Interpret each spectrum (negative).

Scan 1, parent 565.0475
[78.958,9999] / [96.968,3540] / [111.019,750] / [158.925,1500] / [211.001,590] / [241.012,1090] C6H10O8P- / [323.028,8217] C9H12N2O9P- / [324.031,440] / [384.986,600] C9H11N2O11P2- / [565.046,1760] C15H23N2O17P2- (precursor)
What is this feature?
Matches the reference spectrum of Uridine diphosphate glucose. Formula C15H24N2O17P2, ion [M-H]-, structure O=c1ccn(C2OC(COP(=O)(O)OP(=O)(O)OC3OC(CO)C(O)C(O)C3O)C(O)C2O)c(=O)[nH]1. No standard was run, so an isomer is possible. Compound class: Nucleosides, nucleotides, and analogues / Pyrimidine nucleotides. Collision energy 27.5.

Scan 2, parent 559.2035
[59.013,1880] / [71.013,980] / [73.028,900] / [101.023,520] / [108.021,5517] C4H2N3O- / [109.029,4189] / [152.011,5927] / [153.019,2539] C7H5O4- / [371.098,620] / [559.203,9999] C25H26F3N8O4- (precursor)
What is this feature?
Ion C25H26F3N8O4-; neutral C25H27F3N8O4, RDBE 15; structure open. Collision energy 27.5.

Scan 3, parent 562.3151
[78.958,3610] / [140.011,990] / [196.037,1560] C5H11NO5P- / [199.133,2409] C11H19O3- / [214.048,370] / [279.197,750] C17H27O3- / [347.259,680] C22H35O3- / [365.270,9999] C22H37O4- / [366.273,1070] / [562.315,4589] C27H49NO9P- (precursor)
Identity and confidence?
Ion C27H49NO9P-, likely [M-H]- of C27H50NO9P; structure open. Likely class: Glycerophospholipids. (p = 0.97). Collision energy 27.5.

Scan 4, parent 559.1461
[59.013,2120] / [71.013,1040] / [93.033,2469] / [149.024,1170] / [161.024,530] / [164.047,940] / [173.045,9999] / [191.055,510] / [223.061,1479] C11H11O5- (*OC(=O)C=Cc1cc(OC)c(O)c(OC)c1) / [397.114,2759] C18H21O10-
What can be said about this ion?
[M-H]- of 5-O-caffeoyl-4-O-sinapoylquinic acid (C27H28O13); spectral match. COc1cc(C=CC(=O)OC2C(O)CC(O)(C(=O)O)CC2OC(=O)C=Cc2ccc(O)c(O)c2)cc(OC)c1O. Compound class: Organic oxygen compounds / Organooxygen compounds. Collision energy 27.5.

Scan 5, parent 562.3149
[78.958,1070] / [85.065,210] / [140.011,300] / [214.047,390] / [279.197,1800] C17H27O3- / [347.259,660] C22H35O3- / [365.269,9999] C22H37O4- / [366.272,1070] / [562.315,1470] C27H49NO9P- (precursor)
Annotation?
Ion C27H49NO9P-, likely [M-H]- of C27H50NO9P; structure open. Likely class: Glycerophospholipids. (p = 0.97). Collision energy 27.5.

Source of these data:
Source given for the study: Morus alba
Mass spectrometer: Q Exactive
Dataset: Reference metabolome of Morus alba, several tissues, redundant spectra removed
